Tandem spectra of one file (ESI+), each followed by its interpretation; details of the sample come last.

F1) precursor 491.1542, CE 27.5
strong (>30%): 311.091 [C18H15O5+]
medium (5-30%): 253.049 [C15H9O4+] 257.044 [C14H9O5+] 269.044 [C15H9O5+] 273.039 [C14H9O6+] 293.080 [C18H13O4+] 295.060 [C17H11O5+] 296.068 [C17H12O5+•] 329.101
weak (<5%): 165.091 241.049
Likely formula C24H26O11 ([M+H]+, ion C24H27O11+). Likely class: Benzopyrans.

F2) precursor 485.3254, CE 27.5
strong (>30%): 203.070 [C12H11O3+] 361.200 [C21H29O5+]
medium (5-30%): 69.071 [C5H9+] 123.117 [C9H15+] 135.080 [C9H11O+] 161.060 [C10H9O2+] 163.039 [C9H7O3+] 175.075 [C11H11O2+] 191.070 [C11H11O3+] 219.102 [C13H15O3+] 221.081 [C12H13O4+] 285.148 [C18H21O3+] 303.158 341.211 [C22H29O3+] 343.190 [C21H27O4+] 359.221 [C22H31O4+] 417.263 [C25H37O5+ (loss of C5H8)]
weak (<5%): 81.070 [C6H9+]
Composition C30H45O5+; not identified further.

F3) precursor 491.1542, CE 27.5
strong (>30%): 311.091 [C18H15O5+]
medium (5-30%): 241.049 [C14H9O4+] 257.044 [C14H9O5+] 269.044 [C15H9O5+] 293.080 [C18H13O4+]
weak (<5%): 282.052 296.068
Likely formula C24H26O11 ([M+H]+, ion C24H27O11+).

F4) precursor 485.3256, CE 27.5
strong (>30%): 285.148 [C18H21O3+] 341.211 [C22H29O3+] 343.190 [C21H27O4+] 359.221 [C22H31O4+] 361.200 [C21H29O5+]
medium (5-30%): 69.070 [C5H9+] 175.075 [C11H11O2+] 177.054 [C10H9O3+] 191.070 [C11H11O3+] 203.070 [C12H11O3+] 217.086 [C13H13O3+] 221.081 [C12H13O4+] 229.086 [C14H13O3+] 235.096 [C13H15O4+] 269.116 [C17H17O3+] 325.179 [C21H25O3+] 399.253 [C25H35O4+ (loss of C5H10O)] 417.263 [C25H37O5+ (loss of C5H8)]
Composition C30H45O5+; not identified further.

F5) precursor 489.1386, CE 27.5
strong (>30%): 327.086 [C18H15O6+]
medium (5-30%): 281.081 [C17H13O4+] 285.039 [C15H9O6+] 309.075 [C18H13O5+]
weak (<5%): 269.044
Likely formula C24H24O11 ([M+H]+, ion C24H25O11+). Likely class: Benzopyrans.

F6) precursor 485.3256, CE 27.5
strong (>30%): 123.117 [C9H15+] 163.039 [C9H7O3+] 203.070 [C12H11O3+] 219.101 [C13H15O3+] 221.081 [C12H13O4+] 341.211 [C22H29O3+] 343.190 [C21H27O4+] 399.253 [C25H35O4+ (loss of C5H10O)]
medium (5-30%): 69.071 [C5H9+] 161.060 [C10H9O2+] 175.075 [C11H11O2+] 181.049 [C9H9O4+] 275.163 [C17H23O3+] 277.143 [C16H21O4+] 285.148 [C18H21O3+] 345.206 [C21H29O4+] 359.222 [C22H31O4+] 411.253 [C26H35O4+ (loss of C4H10O)]
Composition C30H45O5+; not identified further.

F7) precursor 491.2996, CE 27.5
strong (>30%): 147.044 [C9H7O2+]
medium (5-30%): 81.070 [C6H9+] 91.055 [C7H7+] 119.049 [C8H7O+]
weak (<5%): 57.071 [C4H9+] 67.055 [C5H7+] 93.070 95.086 [C7H11+] 491.299 [C28H43O7+ (precursor)]
Composition C28H43O7+; not identified further.

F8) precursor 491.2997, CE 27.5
strong (>30%): 55.055 [C4H7+] 67.055 [C5H7+] 79.055 [C6H7+] 81.034 [C5H5O+] 81.070 [C6H9+] 91.055 [C7H7+] 93.070 [C7H9+] 95.050 [C6H7O+] 105.070 [C8H9+] 119.086 [C9H11+] 147.117 [C11H15+] 193.122 [C12H17O2+] 207.138 [C13H19O2+] 267.159 [C15H23O4+] 281.175 [C16H25O4+] 473.290 [C28H41O6+ (loss of H2O)] 491.300 [C28H43O7+ (precursor)]
medium (5-30%): 95.086 [C7H11+]
Composition C28H43O7+; not identified further.

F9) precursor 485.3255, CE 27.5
strong (>30%): 163.039 [C9H7O3+] 203.070 [C12H11O3+] 219.101 [C13H15O3+] 221.081 [C12H13O4+] 275.164 [C17H23O3+] 277.143 [C16H21O4+] 341.211 [C22H29O3+] 343.190 [C21H27O4+]
medium (5-30%): 69.071 [C5H9+] 123.117 [C9H15+] 135.080 [C9H11O+] 161.059 [C10H9O2+] 175.075 [C11H11O2+] 181.049 [C9H9O4+] 285.148 [C18H21O3+] 345.205 [C21H29O4+] 399.253 [C25H35O4+ (loss of C5H10O)] 411.254 [C26H35O4+ (loss of C4H10O)]
Composition C30H45O5+; not identified further.

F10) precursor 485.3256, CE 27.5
strong (>30%): 341.211 [C22H29O3+] 343.190 [C21H27O4+]
medium (5-30%): 69.071 [C5H9+] 69.891 93.070 [C7H9+] 123.117 [C9H15+] 135.116 [C10H15+] 175.075 [C11H11O2+] 177.054 [C10H9O3+] 203.070 [C12H11O3+] 217.086 [C13H13O3+] 219.101 [C13H15O3+] 221.081 [C12H13O4+] 229.086 [C14H13O3+] 277.143 [C16H21O4+] 285.148 [C18H21O3+] 325.180 [C21H25O3+] 399.253 [C25H35O4+ (loss of C5H10O)]
Likely formula C30H44O5 ([M+H]+, ion C30H45O5+).

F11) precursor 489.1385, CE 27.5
strong (>30%): 327.086 [C18H15O6+]
medium (5-30%): 281.080 [C17H13O4+] 285.039 [C15H9O6+] 309.075 [C18H13O5+]
weak (<5%): 269.044 [C15H9O5+]
Likely formula C24H24O11 ([M+H]+, ion C24H25O11+). Likely class: Benzopyrans.

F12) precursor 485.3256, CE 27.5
strong (>30%): 343.190 [C21H27O4+]
medium (5-30%): 69.071 [C5H9+] 123.117 [C9H15+] 175.075 [C11H11O2+] 191.070 [C11H11O3+] 203.070 [C12H11O3+] 217.085 [C13H13O3+] 219.101 221.080 [C12H13O4+] 229.086 [C14H13O3+] 285.148 [C18H21O3+] 325.179 [C21H25O3+] 341.211 [C22H29O3+] 399.252 [C25H35O4+ (loss of C5H10O)] 411.252
weak (<5%): 163.038 [C9H7O3+] 177.055 [C10H9O3+] 277.144 [C16H21O4+]
Composition C30H45O5+; not identified further.

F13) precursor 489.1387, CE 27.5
strong (>30%): 327.086 [C18H15O6+]
medium (5-30%): 269.044 [C15H9O5+] 271.023 281.080 [C17H13O4+] 285.039 [C15H9O6+] 309.075 [C18H13O5+] 489.137 [C24H25O11+ (precursor)]
weak (<5%): 59.050 85.029 257.044
Likely formula C24H24O11 ([M+H]+, ion C24H25O11+). Likely class: Benzopyrans.

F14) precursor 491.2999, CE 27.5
strong (>30%): 67.055 [C5H7+] 79.055 [C6H7+] 81.034 [C5H5O+] 81.070 [C6H9+] 91.055 [C7H7+] 93.070 [C7H9+] 105.070 [C8H9+] 267.159 [C15H23O4+] 281.174 [C16H25O4+] 473.290 [C28H41O6+ (loss of H2O)]
medium (5-30%): 55.055 [C4H7+] 83.086 [C6H11+] 95.050 [C6H7O+] 95.086 [C7H11+] 119.086 [C9H11+] 129.070 [C10H9+] 147.116 [C11H15+] 193.122 [C12H17O2+]
Composition C28H43O7+; not identified further.

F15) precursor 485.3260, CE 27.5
strong (>30%): 341.211 [C22H29O3+] 343.190 [C21H27O4+] 361.201 [C21H29O5+]
medium (5-30%): 69.071 [C5H9+] 175.075 [C11H11O2+] 177.055 [C10H9O3+] 191.070 [C11H11O3+] 203.070 [C12H11O3+] 217.086 [C13H13O3+] 221.081 [C12H13O4+] 229.086 [C14H13O3+] 235.096 [C13H15O4+] 269.117 [C17H17O3+] 285.148 [C18H21O3+] 287.128 [C17H19O4+] 325.180 [C21H25O3+] 359.221 [C22H31O4+] 399.253 [C25H35O4+ (loss of C5H10O)]
Composition C30H45O5+; not identified further.

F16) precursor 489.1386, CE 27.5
strong (>30%): 327.086 [C18H15O6+]
medium (5-30%): 269.044 [C15H9O5+] 281.080 [C17H13O4+] 285.039 [C15H9O6+] 309.075 [C18H13O5+] 489.138 [C24H25O11+ (precursor)]
weak (<5%): 257.044
Likely formula C24H24O11 ([M+H]+, ion C24H25O11+). Likely class: Benzopyrans.

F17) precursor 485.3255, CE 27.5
strong (>30%): 341.211 [C22H29O3+] 343.190 [C21H27O4+] 361.200 [C21H29O5+]
medium (5-30%): 69.071 [C5H9+] 175.075 [C11H11O2+] 177.054 [C10H9O3+] 203.070 [C12H11O3+] 217.086 [C13H13O3+] 221.081 [C12H13O4+] 229.085 [C14H13O3+] 235.096 [C13H15O4+] 241.086 [C15H13O3+] 285.148 [C18H21O3+] 287.128 [C17H19O4+] 325.179 359.222 [C22H31O4+] 399.253 [C25H35O4+ (loss of C5H10O)] 411.252 [C26H35O4+ (loss of C4H10O)]
Composition C30H45O5+; not identified further.

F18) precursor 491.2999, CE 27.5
strong (>30%): 55.055 [C4H7+] 67.055 [C5H7+] 79.055 [C6H7+] 81.034 [C5H5O+] 81.070 [C6H9+] 83.086 [C6H11+] 91.055 [C7H7+] 93.070 [C7H9+] 95.050 [C6H7O+] 95.086 [C7H11+] 105.070 [C8H9+] 107.086 [C8H11+] 119.086 [C9H11+] 147.117 [C11H15+] 267.159 [C15H23O4+] 281.174 [C16H25O4+] 473.291 [C28H41O6+ (loss of H2O)]
medium (5-30%): 193.122 [C12H17O2+]
Composition C28H43O7+; not identified further.

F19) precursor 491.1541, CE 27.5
strong (>30%): 273.039 [C14H9O6+] 329.101 [C18H17O6+]
medium (5-30%): 245.044 [C13H9O5+]
Composition C24H27O11+; not identified further.

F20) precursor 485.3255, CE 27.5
strong (>30%): 203.070 [C12H11O3+] 219.101 [C13H15O3+] 221.081 [C12H13O4+] 277.143 [C16H21O4+] 341.211 [C22H29O3+] 343.190 [C21H27O4+]
medium (5-30%): 69.071 [C5H9+] 93.070 [C7H9+] 107.086 [C8H11+] 123.117 [C9H15+] 135.080 [C9H11O+] 135.117 [C10H15+] 161.060 [C10H9O2+] 163.039 [C9H7O3+] 175.076 [C11H11O2+] 285.148 [C18H21O3+] 399.253 [C25H35O4+ (loss of C5H10O)] 411.252 [C26H35O4+ (loss of C4H10O)]
Composition C30H45O5+; not identified further.

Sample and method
Species named by the depositors: Hypericum longistylum
Mass spectrometer: Q Exactive
Study: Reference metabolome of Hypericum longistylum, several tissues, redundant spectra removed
